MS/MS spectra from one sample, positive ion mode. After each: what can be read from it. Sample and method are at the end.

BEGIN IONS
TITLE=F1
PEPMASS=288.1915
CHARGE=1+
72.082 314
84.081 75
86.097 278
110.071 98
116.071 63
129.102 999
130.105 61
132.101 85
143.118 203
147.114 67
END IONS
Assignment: C13H26N3O4+; most likely C13H25N3O4 as [M+H]+. No structure assigned. Estimated probability 0.94. Retention 181 s.
Fragment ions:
- 143.118 C7H15N2O+
- 132.101 C6H14NO2+
- 129.102 C6H13N2O+
- 116.071 C5H10NO2+
- 110.071 C5H8N3+
- 86.097 C5H12N+
- 84.081 C5H10N+
- 72.082 C4H10N+
Chance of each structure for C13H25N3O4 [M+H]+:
- Gly-Ile-Val, CCC(C)C(NC(=O)CN)C(=O)NC(C(=O)O)C(C)C: 7%
- Gly-Val-Ile, CCC(C)C(NC(=O)C(NC(=O)CN)C(C)C)C(=O)O: 6%
- none of these: 87%

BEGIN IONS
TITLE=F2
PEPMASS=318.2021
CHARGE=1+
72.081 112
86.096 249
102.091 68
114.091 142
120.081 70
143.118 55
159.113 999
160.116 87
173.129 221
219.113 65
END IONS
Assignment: C14H28N3O5+; most likely C14H27N3O5 as [M+H]+. No structure assigned. Likely class: Carboxylic acids and derivatives. Estimated probability 0.98. Retention 184 s.
Fragment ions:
- 219.113 C12H15N2O2+
- 173.129 C8H17N2O2+
- 159.113 C7H15N2O2+
- 143.118 C7H15N2O+
- 114.091 C6H12NO+
- 102.091 C5H12NO+
- 86.096 C5H12N+
- 72.081 C4H10N+
Chance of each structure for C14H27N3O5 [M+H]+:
- Ser-Val-Leu, CC(C)CC(NC(=O)C(NC(=O)C(N)CO)C(C)C)C(=O)O: 14%
- Ser-Val-Ile, CCC(C)C(NC(=O)C(NC(=O)C(N)CO)C(C)C)C(=O)O: 7%
- none of these: 79%

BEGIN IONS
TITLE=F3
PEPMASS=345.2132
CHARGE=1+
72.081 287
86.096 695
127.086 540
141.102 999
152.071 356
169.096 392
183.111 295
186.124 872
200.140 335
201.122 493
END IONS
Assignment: C15H29N4O5+; most likely C15H28N4O5 as [M+H]+. No structure assigned. Estimated probability 0.97. Retention 184 s.
Fragment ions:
- 201.122 C9H17N2O3+
- 200.140 C9H18N3O2+
- 186.124 C8H16N3O2+
- 183.111 C9H15N2O2+
- 169.096 C8H13N2O2+
- 152.071 C8H10NO2+
- 141.102 C7H13N2O+
- 127.086 C6H11N2O+
- 86.096 C5H12N+
- 72.081 C4H10N+
Chance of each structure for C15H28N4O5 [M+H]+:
- Asn-Val-Leu, CC(C)CC(NC(=O)C(NC(=O)C(N)CC(N)=O)C(C)C)C(=O)O: 19%
- Asn-Val-Ile, CCC(C)C(NC(=O)C(NC(=O)C(N)CC(N)=O)C(C)C)C(=O)O: 5%
- none of these: 76%

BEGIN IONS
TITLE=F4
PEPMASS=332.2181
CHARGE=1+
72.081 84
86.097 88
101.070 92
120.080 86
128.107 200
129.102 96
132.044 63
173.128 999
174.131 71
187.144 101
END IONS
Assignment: Tentative composition C15H30N3O5+. Estimated probability 0.75. Retention 184 s.
Fragment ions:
- 187.144 C9H19N2O2+
- 173.128 C8H17N2O2+
- 132.044 C8H6NO+
- 129.102 C6H13N2O+
- 128.107 C7H14NO+
- 101.070 C4H9N2O+
- 86.097 C5H12N+
- 72.081 C4H10N+
Chance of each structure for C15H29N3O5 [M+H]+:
- Thr-Val-Leu, CC(C)CC(NC(=O)C(NC(=O)C(N)C(C)O)C(C)C)C(=O)O: 12%
- Thr-Val-Ile, CCC(C)C(NC(=O)C(NC(=O)C(N)C(C)O)C(C)C)C(=O)O: 4%
- Ser-Ile-Ile, CCC(C)C(NC(=O)C(NC(=O)C(N)CO)C(C)CC)C(=O)O: 3%
- none of these: 81%

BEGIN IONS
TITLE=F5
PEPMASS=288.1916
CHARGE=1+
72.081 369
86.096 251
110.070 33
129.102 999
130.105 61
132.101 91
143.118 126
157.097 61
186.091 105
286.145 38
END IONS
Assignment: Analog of ValylIsoleucine (CCC(C)C(NC(=O)C(N)C(C)C)C(=O)O); mass difference +57.0215, +C2H3NO. So [M+H]+ of C13H25N3O4. Treat the relationship as a lead only. Retention 186 s.
Fragment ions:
- 143.118 C7H15N2O+
- 132.101 C6H14NO2+
- 129.102 C6H13N2O+
- 86.096 C5H12N+
- 72.081 C4H10N+

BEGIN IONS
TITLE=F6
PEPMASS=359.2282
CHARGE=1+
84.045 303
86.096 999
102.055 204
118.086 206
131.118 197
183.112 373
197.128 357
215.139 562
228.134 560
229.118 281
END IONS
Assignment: C16H31N4O5+; most likely C16H30N4O5 as [M+H]+. No structure assigned. Likely class: Carboxylic acids and derivatives. Estimated probability 0.97. Retention 186 s.
Fragment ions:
- 229.118 C10H17N2O4+
- 228.134 C10H18N3O3+
- 215.139 C10H19N2O3+
- 197.128 C10H17N2O2+
- 183.112 C9H15N2O2+
- 131.118 C6H15N2O+
- 118.086 C5H12NO2+
- 102.055 C4H8NO2+
- 86.096 C5H12N+
- 84.045 C4H6NO+
Chance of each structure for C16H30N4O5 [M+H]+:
- Ile-Gln-Val, CCC(C)C(N)C(=O)NC(CCC(N)=O)C(=O)NC(C(=O)O)C(C)C: 19%
- Leu-Gln-Val, CC(C)CC(N)C(=O)NC(CCC(N)=O)C(=O)NC(C(=O)O)C(C)C: 9%
- none of these: 72%

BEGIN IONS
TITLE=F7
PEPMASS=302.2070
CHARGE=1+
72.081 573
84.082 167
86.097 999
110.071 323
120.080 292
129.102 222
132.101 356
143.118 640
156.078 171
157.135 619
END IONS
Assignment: C14H28N3O4+; most likely C14H27N3O4 as [M+H]+. No structure assigned. Estimated probability 0.96. Retention 187 s.
Fragment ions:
- 143.118 C7H15N2O+
- 132.101 C6H14NO2+
- 129.102 C6H13N2O+
- 110.071 C5H8N3+
- 86.097 C5H12N+
- 84.082 C5H10N+
- 72.081 C4H10N+
Chance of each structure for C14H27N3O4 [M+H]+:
- Ala-Ile-Val, CCC(C)C(NC(=O)C(C)N)C(=O)NC(C(=O)O)C(C)C: 8%
- Ala-Val-Ile, CCC(C)C(NC(=O)C(NC(=O)C(C)N)C(C)C)C(=O)O: 7%
- none of these: 85%

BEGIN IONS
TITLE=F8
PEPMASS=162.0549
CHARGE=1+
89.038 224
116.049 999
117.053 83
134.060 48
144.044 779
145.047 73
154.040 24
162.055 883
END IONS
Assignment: C9H8NO2+; most likely C9H7NO2 as [M+H]+. No structure assigned. Likely class: Quinolines and derivatives. Estimated probability 0.99. Retention 192 s.
Fragment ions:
- 162.055 C9H8NO2+ (precursor)
- 144.044 C9H6NO+
- 134.060 C8H8NO+
- 116.049 C8H6N+
- 89.038 C7H5+

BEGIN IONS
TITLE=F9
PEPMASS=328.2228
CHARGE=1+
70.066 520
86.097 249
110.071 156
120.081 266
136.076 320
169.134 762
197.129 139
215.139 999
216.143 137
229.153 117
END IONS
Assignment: Tentative composition C16H30N3O4+. Estimated probability 0.79. Retention 193 s.
Fragment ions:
- 229.153 C11H21N2O3+
- 215.139 C10H19N2O3+
- 197.129 C10H17N2O2+
- 169.134 C9H17N2O+
- 136.076 C8H10NO+
- 110.071 C5H8N3+
- 86.097 C5H12N+
- 70.066 C4H8N+
Chance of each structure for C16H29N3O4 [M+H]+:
- CCC(C)C(NC(=O)C1CCCN1C(=O)C(N)C(C)C)C(=O)O: 5%
- Diprotin B, CC(C)CC(NC(=O)C1CCCN1C(=O)C(N)C(C)C)C(=O)O: 5%
- Ile-Pro-Val, CCC(C)C(N)C(=O)N1CCCC1C(=O)NC(C(=O)O)C(C)C: 5%
- none of these: 85%

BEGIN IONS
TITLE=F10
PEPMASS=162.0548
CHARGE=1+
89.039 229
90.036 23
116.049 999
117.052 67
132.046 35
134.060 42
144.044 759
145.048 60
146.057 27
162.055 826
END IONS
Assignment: C9H8NO2+; most likely C9H7NO2 as [M+H]+. No structure assigned. Estimated probability 0.97. Retention 194 s.
Fragment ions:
- 162.055 C9H8NO2+ (precursor)
- 144.044 C9H6NO+
- 134.060 C8H8NO+
- 116.049 C8H6N+
- 89.039 C7H5+
Chance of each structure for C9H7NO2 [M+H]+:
- 2,4-Quinolinediol, Oc1cc(O)c2ccccc2n1: 21%
- 2,8-Quinolinediol, O=c1ccc2cccc(O)c2[nH]1: 6%
- quinoline-2,6-diol, Oc1ccc2nc(O)ccc2c1: 4%
- 7-hydroxy-1H-quinolin-2-one, O=c1ccc2ccc(O)cc2[nH]1: 4%
- none of these: 65%

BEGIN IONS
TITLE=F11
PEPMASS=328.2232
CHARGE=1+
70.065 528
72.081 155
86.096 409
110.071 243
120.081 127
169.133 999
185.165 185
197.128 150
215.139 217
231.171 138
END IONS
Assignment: C16H30N3O4+; most likely C16H29N3O4 as [M+H]+. No structure assigned. Estimated probability 0.97. Retention 194 s.
Fragment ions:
- 231.171 C11H23N2O3+
- 215.139 C10H19N2O3+
- 197.128 C10H17N2O2+
- 185.165 C10H21N2O+
- 169.133 C9H17N2O+
- 110.071 C5H8N3+
- 86.096 C5H12N+
- 72.081 C4H10N+
- 70.065 C4H8N+
Chance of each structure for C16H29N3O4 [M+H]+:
- Pro-Val-Ile, CCC(C)C(NC(=O)C(NC(=O)C1CCCN1)C(C)C)C(=O)O: 20%
- none of these: 80%

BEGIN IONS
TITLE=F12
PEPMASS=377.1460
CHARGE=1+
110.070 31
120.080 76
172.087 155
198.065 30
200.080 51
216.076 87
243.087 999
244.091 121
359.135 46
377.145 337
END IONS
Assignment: Formula C17H20N4O6, ion [M+H]+. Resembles Riboflavin (Cc1cc2nc3c(=O)[nH]c(=O)nc-3n(CC(O)C(O)C(O)CO)c2cc1C) but not peak for peak; possibly an isomer. (Organoheterocyclic compounds / Pteridines and derivatives). Retention 195 s.
Fragment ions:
- 377.145 C17H21N4O6+ (precursor)
- 359.135 C17H19N4O5+
- 198.065 C11H8N3O+
- 172.087 C10H10N3+

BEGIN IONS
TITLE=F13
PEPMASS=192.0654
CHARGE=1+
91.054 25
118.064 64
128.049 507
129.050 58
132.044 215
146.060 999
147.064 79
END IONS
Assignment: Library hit: (2-oxo-2,3-dihydro-1H-indol-3-yl)acetic acid; C10H9NO3; [M+H]+; C1(O)=Nc2ccccc2C1CC(=O)O. Could also be 2-oxo-1,2,3,4-tetrahydroquinoline-4-carboxylic acid (O=C1CC(C(=O)O)c2ccccc2N1). Belongs to Organoheterocyclic compounds / Indoles and derivatives. Retention 195 s.
Fragment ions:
- 146.060 C9H8NO+
- 132.044 C8H6NO+
- 128.049 C9H6N+
- 118.064 C8H8N+
- 91.054 C7H7+

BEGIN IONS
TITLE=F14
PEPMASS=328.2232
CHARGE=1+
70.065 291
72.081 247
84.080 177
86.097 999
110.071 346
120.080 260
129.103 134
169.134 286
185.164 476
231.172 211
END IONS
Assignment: C16H30N3O4+; most likely C16H29N3O4 as [M+H]+. No structure assigned. Estimated probability 0.95. Retention 196 s.
Fragment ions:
- 231.172 C11H23N2O3+
- 185.164 C10H21N2O+
- 169.134 C9H17N2O+
- 129.103 C6H13N2O+
- 110.071 C5H8N3+
- 86.097 C5H12N+
- 84.080 C5H10N+
- 72.081 C4H10N+
- 70.065 C4H8N+

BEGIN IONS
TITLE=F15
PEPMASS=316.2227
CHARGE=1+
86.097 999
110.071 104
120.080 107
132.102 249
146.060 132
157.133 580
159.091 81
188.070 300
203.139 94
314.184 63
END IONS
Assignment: C15H30N3O4+; most likely C15H29N3O4 as [M+H]+. No structure assigned. Estimated probability 0.96. Retention 207 s.
Fragment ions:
- 203.139 C9H19N2O3+
- 159.091 C10H11N2+
- 157.133 C8H17N2O+
- 146.060 C9H8NO+
- 132.102 C6H14NO2+
- 110.071 C5H8N3+
- 86.097 C5H12N+
Chance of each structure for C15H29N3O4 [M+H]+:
- Leu-Ala-Leu, CC(C)CC(N)C(=O)NC(C)C(=O)NC(CC(C)C)C(=O)O: 13%
- Leu-Ala-Ile, CCC(C)C(NC(=O)C(C)NC(=O)C(N)CC(C)C)C(=O)O: 4%
- Ile-Ala-Leu, CCC(C)C(N)C(=O)NC(C)C(=O)NC(CC(C)C)C(=O)O: 4%
- Ile-Ala-Ile, CCC(C)C(N)C(=O)NC(C)C(=O)NC(C(=O)O)C(C)CC: 3%
- none of these: 76%

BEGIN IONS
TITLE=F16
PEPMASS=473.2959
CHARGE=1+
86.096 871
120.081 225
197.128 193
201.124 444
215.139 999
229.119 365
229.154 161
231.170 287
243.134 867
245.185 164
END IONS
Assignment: C22H41N4O7+; most likely C22H40N4O7 as [M+H]+. No structure assigned. Estimated probability 0.98. Retention 223 s.
Fragment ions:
- 245.185 C12H25N2O3+
- 243.134 C11H19N2O4+
- 231.170 C11H23N2O3+
- 229.154 C11H21N2O3+
- 229.119 C10H17N2O4+
- 215.139 C10H19N2O3+
- 201.124 C9H17N2O3+
- 197.128 C10H17N2O2+
- 86.096 C5H12N+

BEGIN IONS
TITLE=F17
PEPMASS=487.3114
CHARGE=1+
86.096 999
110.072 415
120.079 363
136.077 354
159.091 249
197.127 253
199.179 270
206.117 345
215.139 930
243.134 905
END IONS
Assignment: C23H43N4O7+; most likely C23H42N4O7 as [M+H]+. No structure assigned. Estimated probability 0.91. Retention 239 s.
Fragment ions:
- 243.134 C11H19N2O4+
- 215.139 C10H19N2O3+
- 206.117 C12H16NO2+
- 199.179 C11H23N2O+
- 197.127 C10H17N2O2+
- 159.091 C10H11N2+
- 136.077 C8H10NO+
- 110.072 C5H8N3+
- 86.096 C5H12N+

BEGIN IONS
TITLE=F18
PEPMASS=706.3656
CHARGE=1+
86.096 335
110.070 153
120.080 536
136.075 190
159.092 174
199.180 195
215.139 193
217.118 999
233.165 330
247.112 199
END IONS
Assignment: Best formula C43H48FN3O5 as [M+H]+; not identified further. Retention 252 s.
Fragment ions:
- 217.118 C9H17N2O4+
- 215.139 C10H19N2O3+
- 199.180 C11H23N2O+
- 110.070 C5H8N3+
- 86.096 C5H12N+

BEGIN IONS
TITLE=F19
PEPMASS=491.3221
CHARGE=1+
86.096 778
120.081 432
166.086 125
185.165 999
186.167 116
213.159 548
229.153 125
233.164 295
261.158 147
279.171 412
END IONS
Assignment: C26H43N4O5+; most likely C26H42N4O5 as [M+H]+. No structure assigned. Likely class: Polypeptides. Estimated probability 0.96. Retention 255 s.
Fragment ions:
- 279.171 C15H23N2O3+
- 261.158 C15H21N2O2+
- 233.164 C14H21N2O+
- 229.153 C11H21N2O3+
- 213.159 C11H21N2O2+
- 185.165 C10H21N2O+
- 166.086 C9H12NO2+
- 86.096 C5H12N+

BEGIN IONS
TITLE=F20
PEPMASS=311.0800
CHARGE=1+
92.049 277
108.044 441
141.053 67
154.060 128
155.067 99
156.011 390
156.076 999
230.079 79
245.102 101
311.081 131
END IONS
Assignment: Neutral formula C12H14N4O4S ([M+H]+); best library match Sulfadimethoxine, SMILES COc1cc(NS(=O)(=O)c2ccc(N)cc2)nc(OC)n1. Alternative with the same formula: Sulfadoxine (COc1ncnc(NS(=O)(=O)c2ccc(N)cc2)c1OC). (Benzenoids / Benzene and substituted derivatives). Retention 256 s.
Fragment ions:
- 311.081 C12H15N4O4S+ (precursor)
- 245.102 C12H13N4O2+
- 156.076 C6H10N3O2+
- 156.011 C6H6NO2S+
- 108.044 C6H6NO+
- 92.049 C6H6N+

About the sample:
Species: Mus musculus
Mass spectrometer: maXis
Preparation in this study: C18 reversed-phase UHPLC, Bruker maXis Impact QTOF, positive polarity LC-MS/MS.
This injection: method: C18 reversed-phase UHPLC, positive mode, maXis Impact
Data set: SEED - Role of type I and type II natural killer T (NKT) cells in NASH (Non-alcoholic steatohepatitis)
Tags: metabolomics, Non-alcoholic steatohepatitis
